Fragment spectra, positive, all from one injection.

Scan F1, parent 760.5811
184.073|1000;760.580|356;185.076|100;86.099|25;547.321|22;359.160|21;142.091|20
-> phosphatidylcholine; PC 34:1; C42H82NO8P; [M+H]+. Sum composition; the individual chains are not resolved. It comes off at 347 s.
Assigned peaks: 760.580: C42H83NO8P+ precursor; 184.073: C5H15NO4P+

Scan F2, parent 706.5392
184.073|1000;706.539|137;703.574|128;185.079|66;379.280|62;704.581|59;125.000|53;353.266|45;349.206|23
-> PC 30:0, C38H76NO8P, [M+H]+; phosphatidylcholine by its class-specific fragments. Sum composition; the individual chains are not resolved. It comes off at 419 s.
Assigned peaks: 706.539: C38H77NO8P+ precursor; 184.073: C5H15NO4P+; 125.000: C2H6O4P+

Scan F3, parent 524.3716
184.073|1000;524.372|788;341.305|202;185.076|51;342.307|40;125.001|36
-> Ion formula C26H55NO7P+; adduct and structure open. Likely class: Glycerophospholipids. (p = 1.00). It comes off at 313 s.
Assigned peaks: 524.372: C26H55NO7P+ precursor; 341.305: C21H41O3+; 184.073: C5H15NO4P+

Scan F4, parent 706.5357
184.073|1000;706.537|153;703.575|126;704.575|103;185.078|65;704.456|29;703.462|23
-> [M+H]+ of PC 30:0, C38H76NO8P (rule-based lipid annotation). It comes off at 452 s.
Assigned peaks: 706.537: C38H77NO8P+ precursor; 184.073: C5H15NO4P+

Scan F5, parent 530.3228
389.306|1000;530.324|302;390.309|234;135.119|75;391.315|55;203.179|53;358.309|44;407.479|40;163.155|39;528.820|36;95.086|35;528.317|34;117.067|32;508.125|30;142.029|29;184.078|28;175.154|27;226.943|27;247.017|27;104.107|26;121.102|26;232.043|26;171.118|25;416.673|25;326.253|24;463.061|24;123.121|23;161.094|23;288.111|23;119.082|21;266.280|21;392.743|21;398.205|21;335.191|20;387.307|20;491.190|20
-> Lipid: LPE 22:4 (C27H48NO7P, [M+H]+). The chain is known only by its carbons and double bonds. It comes off at 279 s.
Assigned peaks: 530.324: C27H49NO7P+ precursor; 389.306: C25H41O3+; 203.179: C15H23+

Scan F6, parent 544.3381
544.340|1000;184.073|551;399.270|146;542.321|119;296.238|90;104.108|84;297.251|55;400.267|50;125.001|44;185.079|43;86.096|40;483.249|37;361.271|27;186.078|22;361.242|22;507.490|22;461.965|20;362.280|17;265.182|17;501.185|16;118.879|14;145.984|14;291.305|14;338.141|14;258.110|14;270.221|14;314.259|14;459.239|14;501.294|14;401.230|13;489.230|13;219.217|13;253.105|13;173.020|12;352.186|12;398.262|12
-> Fragments are those of a lysophosphatidylcholine. Mass fits LPC 20:4, C28H50NO7P, as [M+H]+. It comes off at 251 s.
Assigned peaks: 544.340: C28H51NO7P+ precursor; 296.238: C21H30N+; 184.073: C5H15NO4P+; 125.001: C2H6O4P+; 104.108: C5H14NO+; 86.096: C5H12N+

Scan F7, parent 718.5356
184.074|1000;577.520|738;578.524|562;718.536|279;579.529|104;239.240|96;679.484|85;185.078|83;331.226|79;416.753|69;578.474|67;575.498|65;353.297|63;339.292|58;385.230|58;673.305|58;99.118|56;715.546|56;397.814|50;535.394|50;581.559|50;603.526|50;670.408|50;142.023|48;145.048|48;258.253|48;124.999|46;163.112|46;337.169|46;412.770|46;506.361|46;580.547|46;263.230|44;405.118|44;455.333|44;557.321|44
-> Ion formula C39H77NO8P+; adduct and structure open. Likely class: Glycerophospholipids. (p = 1.00). It comes off at 501 s.
Assigned peaks: 718.536: C39H77NO8P+ precursor; 577.520: C37H69O4+; 506.361: C26H53NO6P+; 331.226: C21H31O3+; 184.074: C5H15NO4P+; 163.112: C11H15O+; 124.999: C2H6O4P+; 99.118: C7H15+

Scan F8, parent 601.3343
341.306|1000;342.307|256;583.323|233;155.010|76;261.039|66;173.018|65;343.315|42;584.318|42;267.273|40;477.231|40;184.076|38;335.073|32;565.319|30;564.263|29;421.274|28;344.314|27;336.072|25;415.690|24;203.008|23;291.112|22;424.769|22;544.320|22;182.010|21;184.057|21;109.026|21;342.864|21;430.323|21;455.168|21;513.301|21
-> Lipid LPI 18:0 (C27H53O12P, [M+H]+); chains and positions are not fixed. (p = 0.90). It comes off at 330 s.
Assigned peaks: 583.323: C27H52O11P+ (H2O lost); 341.306: C21H41O3+; 261.039: C13H9O6+; 155.010: C3H8O5P+

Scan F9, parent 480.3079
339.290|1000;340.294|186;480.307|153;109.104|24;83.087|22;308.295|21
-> Level 3: LPE 18:1 | C23H46NO7P | [M+H]+. It comes off at 267 s.
Assigned peaks: 480.307: C23H47NO7P+ precursor; 339.290: C21H39O3+

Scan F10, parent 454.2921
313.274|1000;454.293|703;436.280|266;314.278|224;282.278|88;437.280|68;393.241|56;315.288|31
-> Level 3: LPE 16:0 | C21H44NO7P | [M+H]+. The spectrum gives chain length, not branching or attachment site. It comes off at 260 s.
Assigned peaks: 454.293: C21H45NO7P+ precursor; 393.241: C19H38O6P+ (C2H7NO lost); 313.274: C19H37O3+; 282.278: C18H36NO+

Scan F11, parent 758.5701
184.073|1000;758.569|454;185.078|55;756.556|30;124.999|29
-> Lipid: PC 34:2 (C42H80NO8P, [M+H]+). It comes off at 503 s.
Assigned peaks: 758.569: C42H81NO8P+ precursor; 184.073: C5H15NO4P+

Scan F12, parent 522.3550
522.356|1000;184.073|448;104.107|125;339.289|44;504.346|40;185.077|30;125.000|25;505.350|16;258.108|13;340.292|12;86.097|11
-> LPC 18:1, C26H52NO7P, [M+H]+; lysophosphatidylcholine by its class-specific fragments. It comes off at 280 s.
Assigned peaks: 522.356: C26H53NO7P+ precursor; 504.346: C26H51NO6P+ (H2O lost); 339.289: C21H39O3+; 184.073: C5H15NO4P+; 125.000: C2H6O4P+; 104.107: C5H14NO+

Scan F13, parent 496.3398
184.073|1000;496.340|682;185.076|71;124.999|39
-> Ion formula C24H51NO7P+; adduct and structure open. Likely class: Glycerophospholipids. (p = 0.99). It comes off at 255 s.
Assigned peaks: 496.340: C24H51NO7P+ precursor; 184.073: C5H15NO4P+

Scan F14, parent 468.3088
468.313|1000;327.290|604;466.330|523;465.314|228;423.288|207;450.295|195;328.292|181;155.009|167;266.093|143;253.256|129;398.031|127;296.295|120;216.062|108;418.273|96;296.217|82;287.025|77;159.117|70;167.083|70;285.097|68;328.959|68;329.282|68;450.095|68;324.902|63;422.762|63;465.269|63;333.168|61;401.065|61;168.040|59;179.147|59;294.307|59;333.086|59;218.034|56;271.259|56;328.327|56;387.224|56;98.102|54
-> lysophosphatidylethanolamine; LPE 17:0; C22H46NO7P; [M+H]+. The spectrum gives chain length, not branching or attachment site. It comes off at 290 s.
Assigned peaks: 468.313: C22H47NO7P+ precursor; 423.288: C21H44O6P+ (CH3NO lost); 418.273: C21H41NO5P+ (CH6O2 lost); 327.290: C20H39O3+; 296.295: C19H38NO+; 216.062: C5H15NO6P+; 167.083: C6H16O3P+; 159.117: C12H15+

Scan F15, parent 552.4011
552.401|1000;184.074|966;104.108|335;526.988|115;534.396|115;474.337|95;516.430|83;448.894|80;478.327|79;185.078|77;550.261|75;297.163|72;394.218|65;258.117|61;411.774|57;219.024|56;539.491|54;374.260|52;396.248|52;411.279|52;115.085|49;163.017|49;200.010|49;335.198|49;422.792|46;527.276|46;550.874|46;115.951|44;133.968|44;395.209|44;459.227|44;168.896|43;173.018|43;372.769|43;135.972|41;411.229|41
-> Lipid: LPC 20:0 (C28H58NO7P, [M+H]+). It comes off at 394 s.
Assigned peaks: 552.401: C28H59NO7P+ precursor; 474.337: C25H49NO5P+ (C3H10O2 lost); 335.198: C16H32O5P+; 184.074: C5H15NO4P+; 104.108: C5H14NO+

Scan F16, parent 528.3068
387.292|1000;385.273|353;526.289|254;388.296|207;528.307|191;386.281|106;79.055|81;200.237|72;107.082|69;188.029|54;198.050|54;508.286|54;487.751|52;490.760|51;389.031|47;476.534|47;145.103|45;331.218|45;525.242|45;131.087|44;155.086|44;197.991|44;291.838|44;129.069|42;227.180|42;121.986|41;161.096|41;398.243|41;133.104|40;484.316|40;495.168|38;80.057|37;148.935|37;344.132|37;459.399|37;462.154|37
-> Fragments are those of a lysophosphatidylethanolamine. Mass fits LPE 22:5, C27H46NO7P, as [M+H]+. It comes off at 253 s.
Assigned peaks: 528.307: C27H47NO7P+ precursor; 387.292: C25H39O3+; 386.281: C21H41NO3P+; 227.180: C17H23+; 200.237: C13H30N+; 161.096: C11H13O+; 155.086: C12H11+; 131.087: C10H11+; 79.055: C6H7+

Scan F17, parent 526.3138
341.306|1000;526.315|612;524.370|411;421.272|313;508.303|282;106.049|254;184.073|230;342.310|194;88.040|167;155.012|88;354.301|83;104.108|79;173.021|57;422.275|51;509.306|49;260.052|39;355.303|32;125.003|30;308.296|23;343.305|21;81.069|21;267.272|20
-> Lipid LPS 18:0 (C24H48NO9P, [M+H]+); chains and positions are not fixed. (p = 0.95). It comes off at 347 s.
Assigned peaks: 526.315: C24H49NO9P+ precursor; 508.303: C24H47NO8P+ (H2O lost); 421.272: C21H42O6P+; 354.301: C21H40NO3+; 341.306: C21H41O3+; 184.073: C5H15NO4P+; 173.021: C3H10O6P+; 106.049: C3H8NO3+; 104.108: C5H14NO+; 88.040: C3H6NO2+

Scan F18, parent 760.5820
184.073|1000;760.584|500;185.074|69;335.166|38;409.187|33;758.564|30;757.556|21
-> [M+H]+ of PC 34:1, C42H82NO8P (rule-based lipid annotation). Only the total of carbons and double bonds is known. It comes off at 379 s.
Assigned peaks: 760.584: C42H83NO8P+ precursor; 184.073: C5H15NO4P+

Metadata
Organism: Mus musculus
MS platform: maXis
Health: autism spectrum disorder model
Data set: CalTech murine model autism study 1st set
